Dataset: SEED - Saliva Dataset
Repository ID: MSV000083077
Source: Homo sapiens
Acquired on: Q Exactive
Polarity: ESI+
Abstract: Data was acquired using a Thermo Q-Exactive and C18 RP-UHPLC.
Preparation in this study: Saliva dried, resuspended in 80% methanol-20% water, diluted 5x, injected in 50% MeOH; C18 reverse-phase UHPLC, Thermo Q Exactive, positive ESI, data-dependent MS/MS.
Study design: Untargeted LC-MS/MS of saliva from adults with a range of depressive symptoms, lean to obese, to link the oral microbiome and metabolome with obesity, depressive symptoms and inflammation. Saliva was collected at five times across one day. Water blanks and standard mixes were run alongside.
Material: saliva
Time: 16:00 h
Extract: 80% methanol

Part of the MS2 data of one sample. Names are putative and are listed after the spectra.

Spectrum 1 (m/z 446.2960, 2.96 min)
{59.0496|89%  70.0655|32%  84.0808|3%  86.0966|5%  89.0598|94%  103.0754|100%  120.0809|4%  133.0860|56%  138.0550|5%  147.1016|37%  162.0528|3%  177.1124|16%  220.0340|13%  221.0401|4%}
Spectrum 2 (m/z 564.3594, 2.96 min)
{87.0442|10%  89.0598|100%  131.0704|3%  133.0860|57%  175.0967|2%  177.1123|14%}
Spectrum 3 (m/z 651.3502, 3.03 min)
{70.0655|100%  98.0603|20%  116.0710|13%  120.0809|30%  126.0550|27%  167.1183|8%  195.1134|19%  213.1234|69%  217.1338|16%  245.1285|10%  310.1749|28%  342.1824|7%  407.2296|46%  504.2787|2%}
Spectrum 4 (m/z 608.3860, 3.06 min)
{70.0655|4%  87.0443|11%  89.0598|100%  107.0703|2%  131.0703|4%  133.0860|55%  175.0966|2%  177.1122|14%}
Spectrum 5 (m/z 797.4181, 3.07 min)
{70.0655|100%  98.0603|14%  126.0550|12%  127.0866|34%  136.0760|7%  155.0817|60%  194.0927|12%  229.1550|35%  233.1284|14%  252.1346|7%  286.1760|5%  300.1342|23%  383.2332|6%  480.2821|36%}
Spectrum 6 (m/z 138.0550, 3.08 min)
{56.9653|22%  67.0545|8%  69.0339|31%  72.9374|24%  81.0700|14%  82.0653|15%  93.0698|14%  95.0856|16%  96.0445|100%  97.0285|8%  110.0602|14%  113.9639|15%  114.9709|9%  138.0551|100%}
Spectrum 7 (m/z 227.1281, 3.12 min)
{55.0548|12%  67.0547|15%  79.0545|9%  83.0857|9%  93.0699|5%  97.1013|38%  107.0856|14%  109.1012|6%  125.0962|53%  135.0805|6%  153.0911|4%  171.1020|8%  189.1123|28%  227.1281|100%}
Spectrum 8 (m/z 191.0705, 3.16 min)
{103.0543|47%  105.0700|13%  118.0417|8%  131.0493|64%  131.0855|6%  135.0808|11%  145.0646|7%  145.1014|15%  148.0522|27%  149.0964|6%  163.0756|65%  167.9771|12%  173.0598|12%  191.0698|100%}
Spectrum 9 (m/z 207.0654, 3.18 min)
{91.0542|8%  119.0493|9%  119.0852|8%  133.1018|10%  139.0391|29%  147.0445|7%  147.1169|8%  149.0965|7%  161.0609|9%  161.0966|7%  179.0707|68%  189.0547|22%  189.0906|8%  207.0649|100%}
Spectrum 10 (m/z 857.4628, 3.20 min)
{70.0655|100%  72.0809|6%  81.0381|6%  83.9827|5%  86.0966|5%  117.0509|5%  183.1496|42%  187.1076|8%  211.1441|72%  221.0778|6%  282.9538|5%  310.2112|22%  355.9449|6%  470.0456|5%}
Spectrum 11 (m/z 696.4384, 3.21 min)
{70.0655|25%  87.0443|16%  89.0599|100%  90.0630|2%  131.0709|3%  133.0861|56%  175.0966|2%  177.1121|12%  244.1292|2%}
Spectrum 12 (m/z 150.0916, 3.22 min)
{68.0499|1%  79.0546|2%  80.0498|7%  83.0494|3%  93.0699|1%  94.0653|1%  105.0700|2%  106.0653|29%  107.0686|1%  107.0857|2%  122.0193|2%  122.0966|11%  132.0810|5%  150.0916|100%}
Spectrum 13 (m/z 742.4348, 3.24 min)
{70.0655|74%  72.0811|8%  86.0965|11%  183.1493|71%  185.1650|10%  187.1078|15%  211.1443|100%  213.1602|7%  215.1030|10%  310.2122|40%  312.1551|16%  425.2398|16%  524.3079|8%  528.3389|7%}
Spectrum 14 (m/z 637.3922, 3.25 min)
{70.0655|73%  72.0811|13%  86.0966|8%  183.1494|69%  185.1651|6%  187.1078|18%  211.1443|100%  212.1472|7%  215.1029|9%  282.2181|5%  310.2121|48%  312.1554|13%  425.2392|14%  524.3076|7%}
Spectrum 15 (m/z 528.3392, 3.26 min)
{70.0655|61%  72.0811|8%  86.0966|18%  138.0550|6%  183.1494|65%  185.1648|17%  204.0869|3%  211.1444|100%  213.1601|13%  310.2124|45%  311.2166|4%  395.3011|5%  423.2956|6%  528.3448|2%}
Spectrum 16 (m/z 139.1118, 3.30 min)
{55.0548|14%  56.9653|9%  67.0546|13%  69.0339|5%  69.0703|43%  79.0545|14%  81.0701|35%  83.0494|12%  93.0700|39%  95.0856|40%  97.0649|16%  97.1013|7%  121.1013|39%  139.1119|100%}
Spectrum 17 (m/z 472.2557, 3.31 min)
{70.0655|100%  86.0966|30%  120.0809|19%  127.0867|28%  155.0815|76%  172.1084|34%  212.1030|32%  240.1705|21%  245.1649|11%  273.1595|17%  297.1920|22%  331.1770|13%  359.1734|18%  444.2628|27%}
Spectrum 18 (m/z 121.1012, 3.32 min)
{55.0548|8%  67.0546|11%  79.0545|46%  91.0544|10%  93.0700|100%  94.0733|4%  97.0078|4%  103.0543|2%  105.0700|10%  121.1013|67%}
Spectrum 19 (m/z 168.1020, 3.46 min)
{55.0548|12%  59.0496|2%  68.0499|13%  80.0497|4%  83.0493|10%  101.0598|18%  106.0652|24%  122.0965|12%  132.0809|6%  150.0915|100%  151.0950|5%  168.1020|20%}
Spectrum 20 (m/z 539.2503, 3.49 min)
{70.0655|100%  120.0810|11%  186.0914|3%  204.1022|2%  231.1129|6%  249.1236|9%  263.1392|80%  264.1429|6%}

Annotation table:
1 (446.2960): Composition C19H44NO10+; not identified further. Class: Organooxygen compounds.
Fragment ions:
59.0496 C3H7O+
89.0598 C4H9O2+
103.0754 C5H11O2+
133.0860 C6H13O3+
147.1016 C7H15O3+
177.1124 C8H17O4+
2 (564.3594): C24H50O13, seen as [M+NH4]+. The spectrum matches dodecaethylene glycol, OCCOCCOCCOCCOCCOCCOCCOCCOCCOCCOCCOCCO (MSI level 2).
Fragment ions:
87.0442 C4H7O2+
89.0598 C4H9O2+
131.0704 C6H11O3+
133.0860 C6H13O3+
175.0967 C8H15O4+
177.1123 C8H17O4+
3 (651.3502): Likely formula C34H46N6O7 ([M+H]+, ion C34H47N6O7+). Class: Polypeptides. Estimated probability 0.99.
Fragment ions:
70.0655 C4H8N+
98.0603 C5H8NO+
116.0710 C5H10NO2+
120.0809 C8H10N+
126.0550 C6H8NO2+
167.1183 C9H15N2O+
195.1134 C10H15N2O2+
213.1234 C10H17N2O3+
217.1338 C13H17N2O+
245.1285 C14H17N2O2+
342.1824 C19H24N3O3+
407.2296 C20H31N4O5+
Chance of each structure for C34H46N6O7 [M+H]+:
NC(Cc1ccccc1)C(=O)N1CCCC1C(=O)N1CCCC1C(=O)N1CCCC1C(=O)N1CCCC1C(=O)N1CCCC1C(=O)O (in silico) (0.15)
other (0.85)
4 (608.3860): Level 3: C26H54O14 | [M+NH4]+ | HO-PEG13-OH or isomer | OCCOCCOCCOCCOCCOCCOCCOCCOCCOCCOCCOCCOCCO.
Fragment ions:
87.0443 C4H7O2+
89.0598 C4H9O2+
133.0860 C6H13O3+
177.1122 C8H17O4+
5 (797.4181): Likely formula C39H56N8O10 ([M+H]+, ion C39H57N8O10+).
Fragment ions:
70.0655 C4H8N+
98.0603 C5H8NO+
126.0550 C6H8NO2+
127.0866 C6H11N2O+
136.0760 C8H10NO+
155.0817 C7H11N2O2+
194.0927 C9H12N3O2+
229.1550 C11H21N2O3+
233.1284 C13H17N2O2+
252.1346 C12H18N3O3+
286.1760 C13H24N3O4+
300.1342 C16H18N3O3+
383.2332 C23H31N2O3+
6 (138.0550): Composition C7H8NO2+; not identified further. Estimated probability 0.99.
Fragment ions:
67.0545 C5H7+
69.0339 C4H5O+
82.0653 C5H8N+
96.0445 C5H6NO+
97.0285 C5H5O2+
110.0602 C6H8NO+
138.0551 C7H8NO2+ (precursor)
7 (227.1281): Composition C12H19O4+; not identified further.
Fragment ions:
55.0548 C4H7+
67.0547 C5H7+
79.0545 C6H7+
83.0857 C6H11+
93.0699 C7H9+
97.1013 C7H13+
107.0856 C8H11+
109.1012 C8H13+
125.0962 C8H13O+
135.0805 C9H11O+
153.0911 C9H13O2+
171.1020 C9H15O3+
189.1123 C9H17O4+
227.1281 C12H19O4+ (precursor)
8 (191.0705): Composition C11H11O3+; not identified further. Estimated probability 1.00.
Fragment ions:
103.0543 C8H7+
105.0700 C8H9+
118.0417 C8H6O+•
131.0493 C9H7O+
135.0808 C9H11O+
145.0646 C10H9O+
148.0522 C9H8O2+•
163.0756 C10H11O2+
173.0598 C11H9O2+
191.0698 C11H11O3+ (precursor)
9 (207.0654): Composition C11H11O4+; not identified further.
Fragment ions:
91.0542 C7H7+
119.0493 C8H7O+
119.0852 C9H11+
139.0391 C7H7O3+
147.0445 C9H7O2+
179.0707 C10H11O3+
189.0547 C11H9O3+
207.0649 C11H11O4+ (precursor)
10 (857.4628): Likely formula C38H64N8O14 ([M+H]+, ion C38H65N8O14+). Estimated probability 0.95.
Fragment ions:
70.0655 C4H8N+
72.0809 C4H10N+
86.0966 C5H12N+
183.1496 C10H19N2O+
187.1076 C8H15N2O3+
211.1441 C11H19N2O2+
11 (696.4384): Composition C30H66NO16+; not identified further. Class: Organooxygen compounds.
Fragment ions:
87.0443 C4H7O2+
89.0599 C4H9O2+
133.0861 C6H13O3+
177.1121 C8H17O4+
12 (150.0916): Composition C9H12NO+; not identified further. Estimated probability 1.00.
Fragment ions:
68.0499 C4H6N+
79.0546 C6H7+
80.0498 C5H6N+
83.0494 C5H7O+
93.0699 C7H9+
94.0653 C6H8N+
105.0700 C8H9+
106.0653 C7H8N+
107.0857 C8H11+
122.0966 C8H12N+
132.0810 C9H10N+
150.0916 C9H12NO+ (precursor)
13 (742.4348): Likely formula C34H59N7O11 ([M+H]+, ion C34H60N7O11+). Estimated probability 1.00.
Fragment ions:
70.0655 C4H8N+
72.0811 C4H10N+
86.0965 C5H12N+
183.1493 C10H19N2O+
185.1650 C10H21N2O+
187.1078 C8H15N2O3+
211.1443 C11H19N2O2+
213.1602 C11H21N2O2+
215.1030 C9H15N2O4+
310.2122 C16H28N3O3+
312.1551 C14H22N3O5+
14 (637.3922): Likely formula C31H52N6O8 ([M+H]+, ion C31H53N6O8+). Estimated probability 0.99.
Fragment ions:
70.0655 C4H8N+
72.0811 C4H10N+
86.0966 C5H12N+
183.1494 C10H19N2O+
185.1651 C10H21N2O+
187.1078 C8H15N2O3+
211.1443 C11H19N2O2+
215.1029 C9H15N2O4+
282.2181 C15H28N3O2+
310.2121 C16H28N3O3+
312.1554 C14H22N3O5+
425.2392 C20H33N4O6+
524.3076 C25H42N5O7+
15 (528.3392): Likely formula C25H45N5O7 ([M+H]+, ion C25H46N5O7+). Class: Polypeptides. Estimated probability 1.00.
Fragment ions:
70.0655 C4H8N+
72.0811 C4H10N+
86.0966 C5H12N+
138.0550 C7H8NO2+
183.1494 C10H19N2O+
185.1648 C10H21N2O+
211.1444 C11H19N2O2+
213.1601 C11H21N2O2+
310.2124 C16H28N3O3+
423.2956 C22H39N4O4+
528.3448 C25H46N5O7+ (precursor)
16 (139.1118): Composition C9H15O+; not identified further. Estimated probability 1.00.
Fragment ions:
55.0548 C4H7+
67.0546 C5H7+
69.0339 C4H5O+
69.0703 C5H9+
79.0545 C6H7+
81.0701 C6H9+
83.0494 C5H7O+
93.0700 C7H9+
95.0856 C7H11+
97.0649 C6H9O+
97.1013 C7H13+
121.1013 C9H13+
139.1119 C9H15O+ (precursor)
17 (472.2557): Likely formula C24H33N5O5 ([M+H]+, ion C24H34N5O5+). Class: Carboxylic acids and derivatives. Estimated probability 1.00.
Fragment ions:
70.0655 C4H8N+
86.0966 C5H12N+
120.0809 C8H10N+
127.0867 C6H11N2O+
155.0815 C7H11N2O2+
172.1084 C7H14N3O2+
212.1030 C9H14N3O3+
240.1705 C12H22N3O2+
245.1649 C15H21N2O+
273.1595 C16H21N2O2+
297.1920 C14H25N4O3+
331.1770 C17H23N4O3+
444.2628 C23H34N5O4+
Chance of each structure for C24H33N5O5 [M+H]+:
CCC(C)C1NC(=O)CNC(=O)C2CCCN2C(=O)CNC(=O)C(Cc2ccccc2)NC1=O (in silico) (0.08)
CC(C)CC1NC(=O)CNC(=O)C2CCCN2C(=O)CNC(=O)C(Cc2ccccc2)NC1=O (in silico) (0.05)
other (0.87)
18 (121.1012): Composition C9H13+; not identified further. Estimated probability 1.00.
Fragment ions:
55.0548 C4H7+
67.0546 C5H7+
79.0545 C6H7+
91.0544 C7H7+
93.0700 C7H9+
105.0700 C8H9+
121.1013 C9H13+ (precursor)
19 (168.1020): Likely formula C9H13NO2 ([M+H]+, ion C9H14NO2+).
Fragment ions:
55.0548 C4H7+
68.0499 C4H6N+
83.0493 C5H7O+
101.0598 C5H9O2+
106.0652 C7H8N+
122.0965 C8H12N+
132.0809 C9H10N+
150.0915 C9H12NO+
168.1020 C9H14NO2+ (precursor)
Chance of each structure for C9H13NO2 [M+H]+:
5-pyrrol-1-ylpentanoic acid, O=C(O)CCCCn1cccc1 (0.45)
3-methyl-4-(1H-pyrrol-2-yl)butanoic acid, CC(CC(=O)O)Cc1ccc[nH]1 (0.07)
3-methyl-4-(1H-pyrrol-3-yl)butanoic acid, CC(CC(=O)O)Cc1cc[nH]c1 (0.05)
3-methyl-4-pyrrol-1-ylbutanoic acid, CC(CC(=O)O)Cn1cccc1 (0.04)
other (0.39)
20 (539.2503): Composition C28H35N4O7+; not identified further. Estimated probability 0.99.
Fragment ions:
70.0655 C4H8N+
120.0810 C8H10N+
231.1129 C13H15N2O2+
249.1236 C13H17N2O3+
263.1392 C14H19N2O3+
